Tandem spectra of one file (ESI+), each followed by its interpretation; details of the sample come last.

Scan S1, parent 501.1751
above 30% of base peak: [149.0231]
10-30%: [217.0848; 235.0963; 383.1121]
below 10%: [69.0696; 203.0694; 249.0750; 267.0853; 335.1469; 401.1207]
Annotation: Composition C26H29O10+; not identified further. Confidence 0.95. Eluted at 17.1 min.
Peak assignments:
- 401.1207 C21H21O8+
- 383.1121 C21H19O7+
- 267.0853 C13H15O6+
- 249.0750 C13H13O5+
- 235.0963 C13H15O4+
- 217.0848 C13H13O3+
- 203.0694 C12H11O3+
- 149.0231 C8H5O3+
- 69.0696 C5H9+

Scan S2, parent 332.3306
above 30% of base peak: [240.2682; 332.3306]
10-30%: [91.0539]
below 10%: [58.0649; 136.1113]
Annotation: [M]+ of C23H42N: Benzyl-dimethyl-tetradecylammonium, CCCCCCCCCCCCCC[N+](C)(C)Cc1ccccc1, or an isomer much like it. Likely class: Benzene and substituted derivatives. Confidence 0.97. Eluted at 17.3 min.
Peak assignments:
- 332.3306 C23H42N+ precursor
- 240.2682 C16H34N+ (C7H8 lost)
- 91.0539 C7H7+
- 58.0649 C3H8N+
Chance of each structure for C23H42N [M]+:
- 0.97 Benzyl-dimethyl-tetradecylammonium, CCCCCCCCCCCCCC[N+](C)(C)Cc1ccccc1
- 0.03 none of these

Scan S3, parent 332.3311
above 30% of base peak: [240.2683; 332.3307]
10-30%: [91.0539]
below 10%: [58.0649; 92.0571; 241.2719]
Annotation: [M]+ of C23H42N: Benzyl-dimethyl-tetradecylammonium, CCCCCCCCCCCCCC[N+](C)(C)Cc1ccccc1, or an isomer much like it. Likely class: Benzene and substituted derivatives. Confidence 0.96. Eluted at 17.3 min.
Peak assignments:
- 332.3307 C23H42N+ precursor
- 240.2683 C16H34N+ (C7H8 lost)
- 91.0539 C7H7+
- 58.0649 C3H8N+
Chance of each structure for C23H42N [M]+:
- 0.96 Benzyl-dimethyl-tetradecylammonium, CCCCCCCCCCCCCC[N+](C)(C)Cc1ccccc1
- 0.04 none of these

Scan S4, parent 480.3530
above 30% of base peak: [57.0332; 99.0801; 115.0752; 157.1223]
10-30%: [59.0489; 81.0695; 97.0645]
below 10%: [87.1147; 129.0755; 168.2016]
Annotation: C24H50NO8+; most likely C24H46O8 as [M+NH4]+. No structure assigned. Confidence 0.96. Eluted at 17.3 min.
Peak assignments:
- 157.1223 C9H17O2+
- 115.0752 C6H11O2+
- 99.0801 C6H11O+
- 97.0645 C6H9O+
- 81.0695 C6H9+
- 59.0489 C3H7O+
- 57.0332 C3H5O+

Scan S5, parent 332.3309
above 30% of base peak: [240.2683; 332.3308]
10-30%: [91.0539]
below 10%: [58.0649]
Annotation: [M]+ of C23H42N: Benzyl-dimethyl-tetradecylammonium, CCCCCCCCCCCCCC[N+](C)(C)Cc1ccccc1, or an isomer much like it. Likely class: Benzene and substituted derivatives. Confidence 0.97. Eluted at 17.4 min.
Peak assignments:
- 332.3308 C23H42N+ precursor
- 240.2683 C16H34N+ (C7H8 lost)
- 91.0539 C7H7+
- 58.0649 C3H8N+
Chance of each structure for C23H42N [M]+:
- 0.97 Benzyl-dimethyl-tetradecylammonium, CCCCCCCCCCCCCC[N+](C)(C)Cc1ccccc1
- 0.03 none of these

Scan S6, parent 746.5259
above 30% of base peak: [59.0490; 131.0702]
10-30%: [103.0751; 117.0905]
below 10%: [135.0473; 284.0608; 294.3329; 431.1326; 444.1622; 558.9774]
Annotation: C36H76NO14+; most likely C36H72O14 as [M+NH4]+. No structure assigned. Likely class: Organooxygen compounds. Confidence 0.92. Eluted at 17.5 min.
Peak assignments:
- 284.0608 C8H14NO10+
- 131.0702 C6H11O3+
- 117.0905 C6H13O2+
- 103.0751 C5H11O2+
- 59.0490 C3H7O+
Chance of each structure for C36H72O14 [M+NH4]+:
- 0.16 CC(O)COC(C)COC(C)COC(C)COC(C)COC(C)COC(C)COC(C)COC(C)COC(C)COC(C)COCCC(=O)O
- 0.84 none of these

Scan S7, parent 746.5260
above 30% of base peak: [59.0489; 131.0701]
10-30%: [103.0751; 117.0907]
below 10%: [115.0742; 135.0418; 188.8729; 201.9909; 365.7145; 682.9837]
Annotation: C36H76NO14+; most likely C36H72O14 as [M+NH4]+. No structure assigned. Likely class: Organooxygen compounds. Confidence 0.93. Eluted at 17.7 min.
Peak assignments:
- 131.0701 C6H11O3+
- 117.0907 C6H13O2+
- 115.0742 C6H11O2+
- 103.0751 C5H11O2+
- 59.0489 C3H7O+
Chance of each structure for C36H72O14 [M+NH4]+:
- 0.16 CC(O)COC(C)COC(C)COC(C)COC(C)COC(C)COC(C)COC(C)COC(C)COC(C)COC(C)COCCC(=O)O
- 0.84 none of these

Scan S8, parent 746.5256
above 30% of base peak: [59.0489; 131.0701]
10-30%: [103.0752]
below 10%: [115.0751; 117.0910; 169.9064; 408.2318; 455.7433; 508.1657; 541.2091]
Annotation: C36H76NO14+; most likely C36H72O14 as [M+NH4]+. No structure assigned. Likely class: Organooxygen compounds. Confidence 0.93. Eluted at 17.7 min.
Peak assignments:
- 131.0701 C6H11O3+
- 117.0910 C6H13O2+
- 115.0751 C6H11O2+
- 103.0752 C5H11O2+
- 59.0489 C3H7O+
Chance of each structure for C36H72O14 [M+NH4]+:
- 0.16 CC(O)COC(C)COC(C)COC(C)COC(C)COC(C)COC(C)COC(C)COC(C)COC(C)COC(C)COCCC(=O)O
- 0.84 none of these

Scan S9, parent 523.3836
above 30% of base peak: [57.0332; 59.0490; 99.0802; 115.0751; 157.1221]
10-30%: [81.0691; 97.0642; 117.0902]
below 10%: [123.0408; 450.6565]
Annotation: C27H55O9+; most likely C27H54O9 as [M+H]+. No structure assigned. Likely class: Organooxygen compounds. Confidence 0.92. Eluted at 17.8 min.
Peak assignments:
- 157.1221 C9H17O2+
- 117.0902 C6H13O2+
- 115.0751 C6H11O2+
- 99.0802 C6H11O+
- 97.0642 C6H9O+
- 81.0691 C6H9+
- 59.0490 C3H7O+
- 57.0332 C3H5O+
Chance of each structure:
- 0.16 PPG (9), CC(O)COC(C)COC(C)COC(C)COC(C)COC(C)COC(C)COC(C)COC(C)CO as [M+H-H2O]+
- 0.14 C=CCOCC(C)OCC(C)OCC(C)OCC(C)OCC(C)OCC(C)OCC(C)OCC(C)O as [M+H]+ (in silico)
- 0.03 C=CCOC(C)COC(C)COC(C)COC(C)COC(C)COC(C)COC(C)COC(C)CO as [M+H]+ (in silico)
- 0.67 none of these

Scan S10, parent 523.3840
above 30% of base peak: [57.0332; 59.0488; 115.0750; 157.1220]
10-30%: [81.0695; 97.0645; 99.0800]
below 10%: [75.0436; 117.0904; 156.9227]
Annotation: C27H55O9+; most likely C27H54O9 as [M+H]+. No structure assigned. Likely class: Organooxygen compounds. Confidence 0.91. Eluted at 17.9 min.
Peak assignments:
- 157.1220 C9H17O2+
- 117.0904 C6H13O2+
- 115.0750 C6H11O2+
- 99.0800 C6H11O+
- 97.0645 C6H9O+
- 81.0695 C6H9+
- 75.0436 C3H7O2+
- 59.0488 C3H7O+
- 57.0332 C3H5O+
Chance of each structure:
- 0.16 PPG (9), CC(O)COC(C)COC(C)COC(C)COC(C)COC(C)COC(C)COC(C)COC(C)CO as [M+H-H2O]+
- 0.14 C=CCOCC(C)OCC(C)OCC(C)OCC(C)OCC(C)OCC(C)OCC(C)OCC(C)O as [M+H]+ (in silico)
- 0.03 C=CCOC(C)COC(C)COC(C)COC(C)COC(C)COC(C)COC(C)COC(C)CO as [M+H]+ (in silico)
- 0.67 none of these

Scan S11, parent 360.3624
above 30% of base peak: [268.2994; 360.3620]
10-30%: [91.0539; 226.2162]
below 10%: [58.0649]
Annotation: Composition C25H46N+; not identified further. Likely class: Benzene and substituted derivatives. Confidence 1.00. Eluted at 18.4 min.
Peak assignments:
- 360.3620 C25H46N+ precursor
- 268.2994 C18H38N+ (C7H8 lost)
- 91.0539 C7H7+
- 58.0649 C3H8N+

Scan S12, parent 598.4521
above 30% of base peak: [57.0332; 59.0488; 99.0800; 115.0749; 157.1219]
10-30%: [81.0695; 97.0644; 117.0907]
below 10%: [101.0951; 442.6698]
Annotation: C30H64NO10+; most likely C30H60O10 as [M+NH4]+. No structure assigned. Likely class: Organooxygen compounds. Confidence 0.94. Eluted at 18.4 min.
Peak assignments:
- 157.1219 C9H17O2+
- 117.0907 C6H13O2+
- 115.0749 C6H11O2+
- 101.0951 C6H13O+
- 99.0800 C6H11O+
- 97.0644 C6H9O+
- 81.0695 C6H9+
- 59.0488 C3H7O+
- 57.0332 C3H5O+
Chance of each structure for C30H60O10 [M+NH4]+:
- 0.18 C=CCOCC(C)OCC(C)OCC(C)OCC(C)OCC(C)OCC(C)OCC(C)OCC(C)OCC(C)O (in silico)
- 0.05 C=CCOC(C)COC(C)COC(C)COC(C)COC(C)COC(C)COC(C)COC(C)COC(C)CO (in silico)
- 0.77 none of these

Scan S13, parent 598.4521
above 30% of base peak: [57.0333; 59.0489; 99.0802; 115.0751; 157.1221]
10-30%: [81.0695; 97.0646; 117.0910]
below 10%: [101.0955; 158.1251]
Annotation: C30H64NO10+; most likely C30H60O10 as [M+NH4]+. No structure assigned. Likely class: Organooxygen compounds. Confidence 0.94. Eluted at 18.5 min.
Peak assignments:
- 157.1221 C9H17O2+
- 117.0910 C6H13O2+
- 115.0751 C6H11O2+
- 101.0955 C6H13O+
- 99.0802 C6H11O+
- 97.0646 C6H9O+
- 81.0695 C6H9+
- 59.0489 C3H7O+
- 57.0333 C3H5O+
Chance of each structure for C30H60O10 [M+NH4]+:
- 0.18 C=CCOCC(C)OCC(C)OCC(C)OCC(C)OCC(C)OCC(C)OCC(C)OCC(C)OCC(C)O (in silico)
- 0.05 C=CCOC(C)COC(C)COC(C)COC(C)COC(C)COC(C)COC(C)COC(C)COC(C)CO (in silico)
- 0.77 none of these

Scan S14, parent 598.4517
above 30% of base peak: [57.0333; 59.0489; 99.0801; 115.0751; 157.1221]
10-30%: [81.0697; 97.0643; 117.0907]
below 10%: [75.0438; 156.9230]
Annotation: C30H64NO10+; most likely C30H60O10 as [M+NH4]+. No structure assigned. Likely class: Organooxygen compounds. Confidence 0.93. Eluted at 18.6 min.
Peak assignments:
- 157.1221 C9H17O2+
- 117.0907 C6H13O2+
- 115.0751 C6H11O2+
- 99.0801 C6H11O+
- 97.0643 C6H9O+
- 81.0697 C6H9+
- 75.0438 C3H7O2+
- 59.0489 C3H7O+
- 57.0333 C3H5O+
Chance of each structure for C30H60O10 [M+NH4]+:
- 0.18 C=CCOCC(C)OCC(C)OCC(C)OCC(C)OCC(C)OCC(C)OCC(C)OCC(C)OCC(C)O (in silico)
- 0.05 C=CCOC(C)COC(C)COC(C)COC(C)COC(C)COC(C)COC(C)COC(C)COC(C)CO (in silico)
- 0.77 none of these

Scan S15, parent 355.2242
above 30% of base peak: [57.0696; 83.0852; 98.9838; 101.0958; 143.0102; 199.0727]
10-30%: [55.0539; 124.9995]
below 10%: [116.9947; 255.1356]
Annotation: C16H36O6P+; most likely C16H35O6P as [M+H]+. No structure assigned. Likely class: Organic phosphoric acids and derivatives. Confidence 0.97. Eluted at 18.6 min.
Peak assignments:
- 255.1356 C10H24O5P+
- 199.0727 C6H16O5P+
- 143.0102 C2H8O5P+
- 124.9995 C2H6O4P+
- 101.0958 C6H13O+
- 98.9838 H4O4P+
- 83.0852 C6H11+
- 57.0696 C4H9+
- 55.0539 C4H7+
Chance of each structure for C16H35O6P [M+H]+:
- 0.22 CCCCOCCOP(=O)(OCCCC)OCCOCCCC (in silico)
- 0.78 none of these

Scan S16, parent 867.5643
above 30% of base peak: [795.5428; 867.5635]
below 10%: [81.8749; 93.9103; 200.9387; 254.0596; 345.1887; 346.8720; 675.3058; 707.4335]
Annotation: Not annotated. Eluted at 18.7 min.

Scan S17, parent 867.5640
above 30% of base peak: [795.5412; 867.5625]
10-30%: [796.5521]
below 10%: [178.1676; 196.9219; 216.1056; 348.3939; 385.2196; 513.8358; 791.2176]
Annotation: Not annotated. Eluted at 18.7 min.

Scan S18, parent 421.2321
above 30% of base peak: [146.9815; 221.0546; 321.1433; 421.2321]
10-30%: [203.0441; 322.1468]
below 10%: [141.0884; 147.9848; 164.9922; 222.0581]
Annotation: C18H39NaO7P+; most likely C18H39O7P as [M+Na]+. No structure assigned. Likely class: Organic phosphoric acids and derivatives. Confidence 1.00. Eluted at 18.8 min.
Peak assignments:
- 421.2321 C18H39NaO7P+ precursor
- 321.1433 C12H27NaO6P+
- 221.0546 C6H15NaO5P+
- 203.0441 C6H13NaO4P+
- 146.9815 C2H5NaO4P+
- 141.0884 C6H14NaO2+
Chance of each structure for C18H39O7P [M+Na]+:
- 0.17 Tri(butoxyethyl)phosphate, CCCCOCCOP(=O)(OCCOCCCC)OCCOCCCC
- 0.83 none of these

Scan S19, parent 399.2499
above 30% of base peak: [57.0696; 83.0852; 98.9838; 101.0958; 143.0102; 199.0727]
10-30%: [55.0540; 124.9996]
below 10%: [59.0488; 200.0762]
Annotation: C18H39O7P, seen as [M+H]+. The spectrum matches Tri(butoxyethyl)phosphate, CCCCOCCOP(=O)(OCCOCCCC)OCCOCCCC (MSI level 2). Isomers are not excluded. Belongs to Organic acids and derivatives / Organic phosphoric acids and derivatives. Eluted at 18.8 min.
Peak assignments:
- 199.0727 C6H16O5P+
- 143.0102 C2H8O5P+
- 124.9996 C2H6O4P+
- 101.0958 C6H13O+
- 98.9838 H4O4P+
- 83.0852 C6H11+
- 59.0488 C3H7O+
- 57.0696 C4H9+
- 55.0540 C4H7+

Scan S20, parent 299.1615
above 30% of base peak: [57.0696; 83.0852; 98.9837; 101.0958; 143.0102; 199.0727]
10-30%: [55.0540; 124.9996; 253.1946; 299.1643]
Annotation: Level 3: C12H27O6P | [M+H]+ | Bis(2-butoxyethyl) hydrogen phosphate or isomer | CCCCOCCOP(=O)(O)OCCOCCCC. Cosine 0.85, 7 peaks. Eluted at 18.9 min.
Peak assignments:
- 299.1643 C12H28O6P+ precursor
- 199.0727 C6H16O5P+
- 143.0102 C2H8O5P+
- 101.0958 C6H13O+
- 98.9837 H4O4P+
- 83.0852 C6H11+
- 57.0696 C4H9+
- 55.0540 C4H7+

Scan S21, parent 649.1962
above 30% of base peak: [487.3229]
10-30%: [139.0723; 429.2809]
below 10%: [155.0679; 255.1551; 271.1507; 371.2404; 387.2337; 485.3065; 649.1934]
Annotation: Unassigned. Eluted at 19.0 min.

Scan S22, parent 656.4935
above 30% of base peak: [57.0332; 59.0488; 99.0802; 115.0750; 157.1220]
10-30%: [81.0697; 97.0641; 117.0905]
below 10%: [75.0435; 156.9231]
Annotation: C33H70NO11+; most likely C33H66O11 as [M+NH4]+. No structure assigned. Likely class: Organooxygen compounds. Confidence 0.95. Eluted at 19.0 min.
Peak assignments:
- 157.1220 C9H17O2+
- 117.0905 C6H13O2+
- 115.0750 C6H11O2+
- 99.0802 C6H11O+
- 97.0641 C6H9O+
- 81.0697 C6H9+
- 75.0435 C3H7O2+
- 59.0488 C3H7O+
- 57.0332 C3H5O+
Chance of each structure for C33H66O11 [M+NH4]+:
- 0.10 C=CCOCC(C)OCC(C)OCC(C)OCC(C)OCC(C)OCC(C)OCC(C)OCC(C)OCC(C)OCC(C)O (in silico)
- 0.08 C=CCOC(C)COC(C)COC(C)COC(C)COC(C)COC(C)COC(C)COC(C)COC(C)COC(C)CO (in silico)
- 0.03 CCC(C)(C)C(=O)OCC(C)OCC(C)OCC(C)OCC(C)OCC(C)OCC(C)OCC(C)OCC(C)OCC(C)O
- 0.03 C=CCOCCCOCCCOCCCOCCCOCCCOCCCOCCCOCCCOCCCOCC(C)O
- 0.76 none of these

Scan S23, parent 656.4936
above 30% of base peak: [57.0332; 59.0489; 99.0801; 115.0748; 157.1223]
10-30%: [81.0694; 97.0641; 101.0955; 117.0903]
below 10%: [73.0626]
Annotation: C33H70NO11+; most likely C33H66O11 as [M+NH4]+. No structure assigned. Likely class: Organooxygen compounds. Confidence 0.94. Eluted at 19.2 min.
Peak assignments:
- 157.1223 C9H17O2+
- 117.0903 C6H13O2+
- 115.0748 C6H11O2+
- 101.0955 C6H13O+
- 99.0801 C6H11O+
- 97.0641 C6H9O+
- 81.0694 C6H9+
- 59.0489 C3H7O+
- 57.0332 C3H5O+
Chance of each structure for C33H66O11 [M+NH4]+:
- 0.10 C=CCOCC(C)OCC(C)OCC(C)OCC(C)OCC(C)OCC(C)OCC(C)OCC(C)OCC(C)OCC(C)O (in silico)
- 0.08 C=CCOC(C)COC(C)COC(C)COC(C)COC(C)COC(C)COC(C)COC(C)COC(C)COC(C)CO (in silico)
- 0.03 CCC(C)(C)C(=O)OCC(C)OCC(C)OCC(C)OCC(C)OCC(C)OCC(C)OCC(C)OCC(C)OCC(C)O
- 0.03 C=CCOCCCOCCCOCCCOCCCOCCCOCCCOCCCOCCCOCCCOCC(C)O
- 0.76 none of these

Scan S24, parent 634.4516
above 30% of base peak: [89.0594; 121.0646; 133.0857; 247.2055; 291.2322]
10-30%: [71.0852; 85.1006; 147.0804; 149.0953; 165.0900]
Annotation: C33H60O10, [M+NH4]+: Nonoxynol-9 or an isomer (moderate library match). CCCCCCCCCc1ccc(OCCOCCOCCOCCOCCOCCOCCOCCOCCO)cc1. (Benzenoids > Phenol ethers). Eluted at 19.4 min.
Peak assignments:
- 291.2322 C19H31O2+
- 247.2055 C17H27O+
- 165.0900 C10H13O2+
- 149.0953 C10H13O+
- 147.0804 C10H11O+
- 133.0857 C6H13O3+
- 121.0646 C8H9O+
- 89.0594 C4H9O2+
- 85.1006 C6H13+
- 71.0852 C5H11+

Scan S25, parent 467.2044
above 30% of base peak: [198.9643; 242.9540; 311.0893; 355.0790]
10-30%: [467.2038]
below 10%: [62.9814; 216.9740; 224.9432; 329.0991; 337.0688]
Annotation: Not annotated. Eluted at 20.4 min.

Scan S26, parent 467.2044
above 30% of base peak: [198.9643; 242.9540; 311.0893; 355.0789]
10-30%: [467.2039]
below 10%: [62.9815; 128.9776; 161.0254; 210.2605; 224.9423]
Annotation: Not annotated. Eluted at 20.7 min.

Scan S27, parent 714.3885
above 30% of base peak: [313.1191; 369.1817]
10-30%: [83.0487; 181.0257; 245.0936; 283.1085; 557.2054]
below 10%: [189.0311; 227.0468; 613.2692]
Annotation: No confident match or formula. Eluted at 20.8 min.

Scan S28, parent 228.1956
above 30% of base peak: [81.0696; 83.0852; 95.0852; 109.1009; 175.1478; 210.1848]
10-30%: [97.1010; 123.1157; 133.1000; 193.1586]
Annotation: Composition C13H26NO2+; not identified further. Likely class: Fatty Acyls. Confidence 1.00. Eluted at 21.1 min.
Peak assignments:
- 210.1848 C13H24NO+ (H2O lost)
- 193.1586 C13H21O+ (H2O + NH3 lost)
- 175.1478 C13H19+ (2 H2O + NH3 lost)
- 133.1000 C10H13+ (C3H13NO2 lost)
- 123.1157 C9H15+
- 109.1009 C8H13+
- 97.1010 C7H13+
- 95.0852 C7H11+
- 83.0852 C6H11+
- 81.0696 C6H9+

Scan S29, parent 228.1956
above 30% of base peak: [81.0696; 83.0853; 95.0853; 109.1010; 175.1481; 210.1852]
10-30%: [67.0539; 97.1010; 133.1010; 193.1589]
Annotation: Composition C13H26NO2+; not identified further. Likely class: Fatty Acyls. Confidence 1.00. Eluted at 21.2 min.
Peak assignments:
- 210.1852 C13H24NO+ (H2O lost)
- 193.1589 C13H21O+ (H2O + NH3 lost)
- 175.1481 C13H19+ (2 H2O + NH3 lost)
- 133.1010 C10H13+ (C3H13NO2 lost)
- 109.1010 C8H13+
- 97.1010 C7H13+
- 95.0853 C7H11+
- 83.0853 C6H11+
- 81.0696 C6H9+
- 67.0539 C5H7+

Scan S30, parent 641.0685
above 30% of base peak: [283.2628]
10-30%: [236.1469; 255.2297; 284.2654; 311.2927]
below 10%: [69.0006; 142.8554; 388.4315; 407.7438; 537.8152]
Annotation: Not annotated. Eluted at 21.6 min.

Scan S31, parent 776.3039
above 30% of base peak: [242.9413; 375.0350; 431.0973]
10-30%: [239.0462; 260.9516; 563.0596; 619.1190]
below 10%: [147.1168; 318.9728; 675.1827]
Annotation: Unassigned. Eluted at 21.6 min.

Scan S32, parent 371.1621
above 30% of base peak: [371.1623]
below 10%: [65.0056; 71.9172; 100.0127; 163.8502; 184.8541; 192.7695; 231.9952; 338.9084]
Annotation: Unassigned. Eluted at 21.9 min.

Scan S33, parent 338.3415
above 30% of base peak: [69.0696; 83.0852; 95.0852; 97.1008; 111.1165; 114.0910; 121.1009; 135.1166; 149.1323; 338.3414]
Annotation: C22H43NO, seen as [M+H]+: FA 22:1 amide. (fatty acid amide). Eluted at 22.1 min.
Peak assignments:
- 338.3414 C22H44NO+ precursor
- 149.1323 C11H17+
- 135.1166 C10H15+
- 121.1009 C9H13+
- 114.0910 C6H12NO+
- 111.1165 C8H15+
- 97.1008 C7H13+
- 95.0852 C7H11+
- 83.0852 C6H11+
- 69.0696 C5H9+

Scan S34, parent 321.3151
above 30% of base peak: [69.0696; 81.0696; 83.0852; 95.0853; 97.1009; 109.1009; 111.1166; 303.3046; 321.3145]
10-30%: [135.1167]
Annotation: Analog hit: FA 18:1 | [M+H-H2O]+ | delta +56.0626 | +C4H8. Ion formula C22H41O+. Probably C4H8 more (longer chain); the site is not known. Eluted at 22.1 min.
Peak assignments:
- 321.3145 C22H41O+ precursor
- 303.3046 C22H39+ (H2O lost)
- 135.1167 C10H15+
- 111.1166 C8H15+
- 109.1009 C8H13+
- 97.1009 C7H13+
- 95.0853 C7H11+
- 83.0852 C6H11+
- 81.0696 C6H9+
- 69.0696 C5H9+

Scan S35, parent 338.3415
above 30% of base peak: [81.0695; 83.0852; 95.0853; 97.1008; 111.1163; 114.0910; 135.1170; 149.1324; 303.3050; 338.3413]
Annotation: FA 22:1 amide, C22H43NO, [M+H]+ (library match). Class: fatty acid amide. Eluted at 22.4 min.
Peak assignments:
- 338.3413 C22H44NO+ precursor
- 303.3050 C22H39+ (H2O + NH3 lost)
- 149.1324 C11H17+
- 135.1170 C10H15+
- 114.0910 C6H12NO+
- 111.1163 C8H15+
- 97.1008 C7H13+
- 95.0853 C7H11+
- 83.0852 C6H11+
- 81.0695 C6H9+

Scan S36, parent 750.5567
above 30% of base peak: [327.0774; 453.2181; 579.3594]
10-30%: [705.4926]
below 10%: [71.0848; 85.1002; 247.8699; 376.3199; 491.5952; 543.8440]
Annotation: Unknown. Eluted at 22.5 min.

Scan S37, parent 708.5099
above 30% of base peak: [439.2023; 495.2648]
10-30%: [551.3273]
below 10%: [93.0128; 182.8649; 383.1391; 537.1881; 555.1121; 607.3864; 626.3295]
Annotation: Not annotated. Eluted at 22.8 min.

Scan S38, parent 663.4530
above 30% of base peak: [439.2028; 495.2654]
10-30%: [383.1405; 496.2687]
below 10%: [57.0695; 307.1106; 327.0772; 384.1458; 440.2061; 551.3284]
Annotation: Unknown. Eluted at 22.9 min.

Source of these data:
Source given for the study: environmental samples
MS platform: Q Exactive
Preparation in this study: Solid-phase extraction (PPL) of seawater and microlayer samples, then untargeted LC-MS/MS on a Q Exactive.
Sample: material: sea surface microlayer; extract: solid-phase extraction (PPL); setting: seaspray mesocosm
Data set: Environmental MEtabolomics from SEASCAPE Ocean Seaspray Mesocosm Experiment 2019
